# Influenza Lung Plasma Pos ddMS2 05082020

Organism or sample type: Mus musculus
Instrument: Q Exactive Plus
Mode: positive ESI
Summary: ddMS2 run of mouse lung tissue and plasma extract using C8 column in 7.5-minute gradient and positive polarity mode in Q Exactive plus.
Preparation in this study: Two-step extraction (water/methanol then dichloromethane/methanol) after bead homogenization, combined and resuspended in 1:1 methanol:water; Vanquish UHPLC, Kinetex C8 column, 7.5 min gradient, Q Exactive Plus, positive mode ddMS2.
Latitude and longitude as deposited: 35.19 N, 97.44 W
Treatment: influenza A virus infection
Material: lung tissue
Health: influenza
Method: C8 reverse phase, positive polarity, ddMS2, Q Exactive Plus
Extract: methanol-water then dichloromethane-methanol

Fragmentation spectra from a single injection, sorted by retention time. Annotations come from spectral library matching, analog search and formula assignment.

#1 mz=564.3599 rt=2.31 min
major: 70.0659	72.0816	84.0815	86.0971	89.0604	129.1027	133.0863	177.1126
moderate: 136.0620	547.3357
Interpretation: Composition C24H54NO13+; not identified further.
Fragment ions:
  89.0604 = C4H9O2+
  133.0863 = C6H13O3+
  177.1126 = C8H17O4+
  547.3357 = C24H51O13+

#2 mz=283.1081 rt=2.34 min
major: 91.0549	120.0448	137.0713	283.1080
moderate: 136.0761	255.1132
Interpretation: Ion formula probably C16H15N2O3+.
Fragment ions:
  91.0549 = C7H7+
  120.0448 = C7H6NO+
  136.0761 = C8H10NO+
  137.0713 = C7H9N2O+
  255.1132 = C15H15N2O2+
  283.1080 = C16H15N2O3+ (precursor)

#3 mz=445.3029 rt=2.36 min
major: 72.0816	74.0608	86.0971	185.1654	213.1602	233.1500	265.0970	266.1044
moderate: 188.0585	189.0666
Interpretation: Ion C21H41N4O6+, likely [M+H]+ of C21H40N4O6; structure open.
Fragment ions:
  72.0816 = C4H10N+
  74.0608 = C3H8NO+
  86.0971 = C5H12N+
  185.1654 = C10H21N2O+
  188.0585 = C10H8N2O2+•
  189.0666 = C10H9N2O2+
  213.1602 = C11H21N2O2+
  233.1500 = C10H21N2O4+

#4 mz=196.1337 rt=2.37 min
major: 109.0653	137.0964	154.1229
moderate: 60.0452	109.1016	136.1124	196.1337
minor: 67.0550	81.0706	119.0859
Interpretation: Composition C11H18NO2+; not identified further.
Fragment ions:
  60.0452 = C2H6NO+
  109.0653 = C7H9O+
  109.1016 = C8H13+
  136.1124 = C9H14N+
  137.0964 = C9H13O+
  154.1229 = C9H16NO+
  196.1337 = C11H18NO2+ (precursor)

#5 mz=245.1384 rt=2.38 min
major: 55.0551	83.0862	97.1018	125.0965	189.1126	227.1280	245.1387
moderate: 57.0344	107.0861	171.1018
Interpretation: Composition C12H21O5+; not identified further.
Fragment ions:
  55.0551 = C4H7+
  57.0344 = C3H5O+
  83.0862 = C6H11+
  97.1018 = C7H13+
  107.0861 = C8H11+
  125.0965 = C8H13O+
  171.1018 = C9H15O3+
  189.1126 = C9H17O4+
  245.1387 = C12H21O5+ (precursor)

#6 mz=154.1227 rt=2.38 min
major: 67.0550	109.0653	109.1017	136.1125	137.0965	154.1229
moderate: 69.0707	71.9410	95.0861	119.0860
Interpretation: Composition C9H16NO+; not identified further.
Fragment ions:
  67.0550 = C5H7+
  69.0707 = C5H9+
  95.0861 = C7H11+
  109.0653 = C7H9O+
  109.1017 = C8H13+
  119.0860 = C9H11+
  136.1125 = C9H14N+
  137.0965 = C9H13O+
  154.1229 = C9H16NO+ (precursor)

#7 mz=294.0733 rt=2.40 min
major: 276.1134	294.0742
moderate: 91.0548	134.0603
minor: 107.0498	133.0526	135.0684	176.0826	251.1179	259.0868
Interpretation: Not annotated.

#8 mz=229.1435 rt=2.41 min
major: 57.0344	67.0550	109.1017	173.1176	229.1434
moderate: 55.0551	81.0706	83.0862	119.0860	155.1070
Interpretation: Composition C12H21O4+; not identified further.
Fragment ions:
  55.0551 = C4H7+
  57.0344 = C3H5O+
  67.0550 = C5H7+
  81.0706 = C6H9+
  83.0862 = C6H11+
  109.1017 = C8H13+
  119.0860 = C9H11+
  155.1070 = C9H15O2+
  173.1176 = C9H17O3+
  229.1434 = C12H21O4+ (precursor)

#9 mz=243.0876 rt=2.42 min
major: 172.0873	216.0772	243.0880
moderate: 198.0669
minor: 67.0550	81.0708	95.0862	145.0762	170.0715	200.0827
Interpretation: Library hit: lumichrome; C12H10N4O2; [M+H]+; Cc1cc2nc3[nH]c(=O)[nH]c(=O)c3nc2cc1C. A positional isomer or stereoisomer could give the same spectrum.
Fragment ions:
  145.0762 = C9H9N2+
  170.0715 = C10H8N3+
  172.0873 = C10H10N3+
  198.0669 = C11H8N3O+
  200.0827 = C11H10N3O+
  216.0772 = C11H10N3O2+
  243.0880 = C12H11N4O2+ (precursor)

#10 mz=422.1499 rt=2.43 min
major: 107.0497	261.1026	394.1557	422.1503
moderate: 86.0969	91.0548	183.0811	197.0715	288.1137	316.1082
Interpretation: Level 3: C26H19N3O3 | [M+H]+ | dehydrocoelenterazine or isomer | O=C1C(=Cc2ccc(O)cc2)N=C2C(Cc3ccccc3)=NC(c3ccc(O)cc3)=CN12.
Fragment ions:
  91.0548 = C7H7+
  107.0497 = C7H7O+
  183.0811 = C13H11O+
  261.1026 = C17H13N2O+
  288.1137 = C18H14N3O+
  394.1557 = C25H20N3O2+
  422.1503 = C26H20N3O3+ (precursor)

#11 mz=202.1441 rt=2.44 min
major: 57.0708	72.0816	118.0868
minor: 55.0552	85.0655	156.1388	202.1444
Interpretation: Ion C10H20NO3+, likely [M+H]+ of C10H19NO3; structure open. Class: Carboxylic acids and derivatives.
Possible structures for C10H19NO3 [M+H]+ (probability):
  0.07 3-methyl-2-(2-methylbutanoylamino)butanoic acid, CCC(C)C(=O)NC(C(=O)O)C(C)C (in silico)
  0.04 CC(C)CC(=O)NC(C(=O)O)C(C)C
  0.89 something else
Fragment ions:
  57.0708 = C4H9+
  72.0816 = C4H10N+
  85.0655 = C5H9O+
  118.0868 = C5H12NO2+
  202.1444 = C10H20NO3+ (precursor)

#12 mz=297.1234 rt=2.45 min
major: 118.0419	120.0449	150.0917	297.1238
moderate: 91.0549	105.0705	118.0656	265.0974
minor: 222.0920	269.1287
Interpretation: Ion C17H17N2O3+, likely [M+H]+ of C17H16N2O3; structure open.
Fragment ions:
  91.0549 = C7H7+
  105.0705 = C8H9+
  118.0419 = C8H6O+•
  118.0656 = C8H8N+
  120.0449 = C7H6NO+
  150.0917 = C9H12NO+
  222.0920 = C15H12NO+
  297.1238 = C17H17N2O3+ (precursor)

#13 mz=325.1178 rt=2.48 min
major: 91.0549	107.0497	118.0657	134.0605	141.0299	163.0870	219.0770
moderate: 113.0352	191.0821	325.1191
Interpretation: Ion C18H17N2O4+, likely [M+H]+ of C18H16N2O4; structure open.
Fragment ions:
  91.0549 = C7H7+
  107.0497 = C7H7O+
  113.0352 = C4H5N2O2+
  118.0657 = C8H8N+
  134.0605 = C8H8NO+
  141.0299 = C5H5N2O3+
  163.0870 = C9H11N2O+
  191.0821 = C10H11N2O2+
  219.0770 = C11H11N2O3+
  325.1191 = C18H17N2O4+ (precursor)

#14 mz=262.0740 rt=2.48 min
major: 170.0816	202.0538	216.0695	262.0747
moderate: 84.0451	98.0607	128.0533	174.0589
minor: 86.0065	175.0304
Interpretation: Composition C10H16NO5S+; not identified further.
Possible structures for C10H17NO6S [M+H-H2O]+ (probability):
  0.06 O=C(O)CCCC(NC(CCS)C(=O)O)C(=O)O
  0.04 CSCCC(NC(CCC(=O)O)C(=O)O)C(=O)O
  0.90 something else
Fragment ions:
  84.0451 = C4H6NO+
  86.0065 = C3H4NS+
  98.0607 = C5H8NO+
  128.0533 = C6H10NS+
  170.0816 = C8H12NO3+
  174.0589 = C7H12NO2S+
  202.0538 = C8H12NO3S+
  216.0695 = C9H14NO3S+
  262.0747 = C10H16NO5S+ (precursor)

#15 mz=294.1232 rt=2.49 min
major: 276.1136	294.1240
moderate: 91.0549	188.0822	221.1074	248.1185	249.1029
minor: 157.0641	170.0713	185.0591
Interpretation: Ion C17H16N3O2+, likely [M+H]+ of C17H15N3O2; structure open.
Possible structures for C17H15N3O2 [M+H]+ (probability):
  0.17 4-(6-benzyl-4-hydroxy-5-iminopyrazin-2-yl)phenol, N=c1c(Cc2ccccc2)nc(-c2ccc(O)cc2)cn1O
  0.83 something else
Fragment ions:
  91.0549 = C7H7+
  170.0713 = C10H8N3+
  188.0822 = C10H10N3O+
  248.1185 = C16H14N3+
  249.1029 = C16H13N2O+
  276.1136 = C17H14N3O+
  294.1240 = C17H16N3O2+ (precursor)

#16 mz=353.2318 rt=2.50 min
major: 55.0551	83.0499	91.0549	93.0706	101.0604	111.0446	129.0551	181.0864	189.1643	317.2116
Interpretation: Composition C20H33O5+; not identified further.
Fragment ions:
  55.0551 = C4H7+
  83.0499 = C5H7O+
  91.0549 = C7H7+
  93.0706 = C7H9+
  101.0604 = C5H9O2+
  111.0446 = C6H7O2+
  129.0551 = C6H9O3+
  181.0864 = C10H13O3+
  189.1643 = C14H21+
  317.2116 = C20H29O3+

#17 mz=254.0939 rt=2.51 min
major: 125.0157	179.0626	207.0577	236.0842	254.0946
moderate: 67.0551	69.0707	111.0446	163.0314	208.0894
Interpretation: Ion C13H17ClNO2+, likely [M+H]+ of C13H16ClNO2; structure open.
Possible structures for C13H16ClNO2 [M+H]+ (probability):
  0.45 2-(2-chlorophenyl)-2-[hydroxy(methyl)amino]cyclohexan-1-one, CN(O)C1(c2ccccc2Cl)CCCCC1=O
  0.14 Cyclohexanone, 2-(2-chlorophenyl)-6-hydroxy-2-(methylamino), CNC1(c2ccccc2Cl)CCCC(O)C1=O
  0.41 something else
Fragment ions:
  67.0551 = C5H7+
  69.0707 = C5H9+
  111.0446 = C6H7O2+
  125.0157 = C7H6Cl+
  163.0314 = C10H8Cl+
  179.0626 = C11H12Cl+
  207.0577 = C12H12ClO+
  208.0894 = C12H15ClN+
  236.0842 = C13H15ClNO+
  254.0946 = C13H17ClNO2+ (precursor)

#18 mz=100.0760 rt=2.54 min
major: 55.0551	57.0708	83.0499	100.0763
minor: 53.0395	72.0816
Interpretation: Composition C5H10NO+; not identified further.
Fragment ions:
  55.0551 = C4H7+
  57.0708 = C4H9+
  72.0816 = C4H10N+
  83.0499 = C5H7O+
  100.0763 = C5H10NO+ (precursor)

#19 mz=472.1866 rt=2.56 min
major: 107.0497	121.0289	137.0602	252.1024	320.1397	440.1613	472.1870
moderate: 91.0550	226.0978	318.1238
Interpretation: Ion C27H26N3O5+, likely [M+H]+ of C27H25N3O5; structure open.
Fragment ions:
  91.0550 = C7H7+
  107.0497 = C7H7O+
  121.0289 = C7H5O2+
  137.0602 = C8H9O2+
  226.0978 = C13H12N3O+
  252.1024 = C16H14NO2+
  318.1238 = C16H18N2O5+•
  320.1397 = C19H18N3O2+
  440.1613 = C26H22N3O4+
  472.1870 = C27H26N3O5+ (precursor)

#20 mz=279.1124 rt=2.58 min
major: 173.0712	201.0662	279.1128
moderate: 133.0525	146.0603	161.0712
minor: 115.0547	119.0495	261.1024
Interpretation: Ion C17H15N2O2+, likely [M+H]+ of C17H14N2O2; structure open.
Possible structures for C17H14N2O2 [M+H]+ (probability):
  0.15 3-benzyl-5-(4-hydroxyphenyl)-1H-pyrazin-2-one, O=c1[nH]cc(-c2ccc(O)cc2)nc1Cc1ccccc1
  0.85 something else
Fragment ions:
  133.0525 = C8H7NO+•
  146.0603 = C9H8NO+
  161.0712 = C9H9N2O+
  173.0712 = C10H9N2O+
  201.0662 = C11H9N2O2+
  279.1128 = C17H15N2O2+ (precursor)

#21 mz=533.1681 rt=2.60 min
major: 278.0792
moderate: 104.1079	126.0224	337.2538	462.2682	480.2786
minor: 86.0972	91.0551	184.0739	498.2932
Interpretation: Not annotated.

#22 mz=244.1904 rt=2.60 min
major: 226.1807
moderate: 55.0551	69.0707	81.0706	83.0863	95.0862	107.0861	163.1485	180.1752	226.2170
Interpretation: Ion C13H26NO3+, likely [M+H]+ of C13H25NO3; structure open. Class: Fatty Acyls.
Possible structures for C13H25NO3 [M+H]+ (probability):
  0.21 13-amino-13-oxotridecanoic acid, NC(=O)CCCCCCCCCCCC(=O)O (in silico)
  0.79 something else
Fragment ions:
  55.0551 = C4H7+
  69.0707 = C5H9+
  81.0706 = C6H9+
  83.0863 = C6H11+
  95.0862 = C7H11+
  107.0861 = C8H11+
  163.1485 = C12H19+
  180.1752 = C12H22N+
  226.1807 = C13H24NO2+

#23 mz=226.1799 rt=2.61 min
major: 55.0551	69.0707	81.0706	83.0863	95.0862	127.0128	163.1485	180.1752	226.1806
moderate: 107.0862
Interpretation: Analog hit: FA 13:1;O2 | [M+H-H2O]+ | delta -0.9840 | +HN -O. That gives C13H24NO2+. Treat the relationship as a lead only. Co-elutes with 22, which gives this ion as a fragment: possibly formed in the source.
Fragment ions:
  55.0551 = C4H7+
  69.0707 = C5H9+
  81.0706 = C6H9+
  83.0863 = C6H11+
  95.0862 = C7H11+
  107.0862 = C8H11+
  163.1485 = C12H19+
  180.1752 = C12H22N+
  226.1806 = C13H24NO2+ (precursor)

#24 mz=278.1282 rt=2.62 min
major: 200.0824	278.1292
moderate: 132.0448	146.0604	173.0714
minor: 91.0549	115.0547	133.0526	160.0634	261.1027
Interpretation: [M+H]+ of C17H15N3O. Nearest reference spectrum Coelenteramine, Nc1ncc(-c2ccc(O)cc2)nc1Cc1ccccc1; the fit is partial, so an isomer is as likely.
Fragment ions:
  132.0448 = C8H6NO+
  146.0604 = C9H8NO+
  173.0714 = C10H9N2O+
  200.0824 = C11H10N3O+
  261.1027 = C17H13N2O+
  278.1292 = C17H16N3O+ (precursor)

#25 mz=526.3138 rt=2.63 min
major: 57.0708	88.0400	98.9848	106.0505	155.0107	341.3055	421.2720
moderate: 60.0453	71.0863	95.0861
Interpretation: [M+H]+ of LPS 18:0, C24H48NO9P.
Fragment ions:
  57.0708 = C4H9+
  60.0453 = C2H6NO+
  71.0863 = C5H11+
  88.0400 = C3H6NO2+
  95.0861 = C7H11+
  98.9848 = H4O4P+
  106.0505 = C3H8NO3+
  155.0107 = C3H8O5P+
  341.3055 = C21H41O3+
  421.2720 = C21H42O6P+

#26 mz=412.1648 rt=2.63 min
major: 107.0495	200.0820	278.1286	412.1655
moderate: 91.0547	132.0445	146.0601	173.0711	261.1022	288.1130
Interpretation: C25H21N3O3, seen as [M+H]+; assigned to Coelenteramide, O=C(Cc1ccc(O)cc1)Nc1ncc(-c2ccc(O)cc2)nc1Cc1ccccc1. Class: Benzene and substituted derivatives.
Possible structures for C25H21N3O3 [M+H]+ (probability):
  1.00 Coelenteramide, O=C(Cc1ccc(O)cc1)Nc1ncc(-c2ccc(O)cc2)nc1Cc1ccccc1
  0.00 something else
Fragment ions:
  91.0547 = C7H7+ benzyl/tropylium
  107.0495 = C7H7O+ hydroxybenzyl
  132.0445 = C8H6NO+
  146.0601 = C9H8NO+
  173.0711 = C10H9N2O+
  200.0820 = C11H10N3O+
  412.1655 = C25H22N3O3+ (precursor)

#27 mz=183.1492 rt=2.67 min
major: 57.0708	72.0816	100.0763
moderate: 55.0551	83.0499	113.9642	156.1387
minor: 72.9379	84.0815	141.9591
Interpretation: Composition C10H19N2O+; not identified further.
Fragment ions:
  55.0551 = C4H7+
  57.0708 = C4H9+
  72.0816 = C4H10N+
  83.0499 = C5H7O+
  100.0763 = C5H10NO+
  156.1387 = C9H18NO+

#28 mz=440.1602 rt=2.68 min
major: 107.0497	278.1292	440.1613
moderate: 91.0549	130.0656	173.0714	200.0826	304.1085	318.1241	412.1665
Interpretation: Composition C26H22N3O4+; not identified further. Possibly formed in the source.
Fragment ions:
  91.0549 = C7H7+
  107.0497 = C7H7O+
  130.0656 = C9H8N+
  173.0714 = C10H9N2O+
  200.0826 = C11H10N3O+
  278.1292 = C17H16N3O+
  304.1085 = C18H14N3O2+
  412.1665 = C25H22N3O3+
  440.1613 = C26H22N3O4+ (precursor)

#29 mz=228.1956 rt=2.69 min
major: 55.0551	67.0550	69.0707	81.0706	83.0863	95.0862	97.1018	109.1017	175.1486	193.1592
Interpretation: Composition C13H26NO2+; not identified further.
Fragment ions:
  55.0551 = C4H7+
  67.0550 = C5H7+
  69.0707 = C5H9+
  81.0706 = C6H9+
  83.0863 = C6H11+
  95.0862 = C7H11+
  97.1018 = C7H13+
  109.1017 = C8H13+
  175.1486 = C13H19+
  193.1592 = C13H21O+

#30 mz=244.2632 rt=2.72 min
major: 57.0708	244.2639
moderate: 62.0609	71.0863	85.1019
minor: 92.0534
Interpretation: Ion C15H34NO+, likely [M+H]+ of C15H33NO; structure open.
Possible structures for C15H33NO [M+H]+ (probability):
  0.16 2-(tridecan-2-ylamino)ethanol, CCCCCCCCCCCC(C)NCCO
  0.84 something else
Fragment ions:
  57.0708 = C4H9+
  62.0609 = C2H8NO+
  71.0863 = C5H11+
  85.1019 = C6H13+
  244.2639 = C15H34NO+ (precursor)
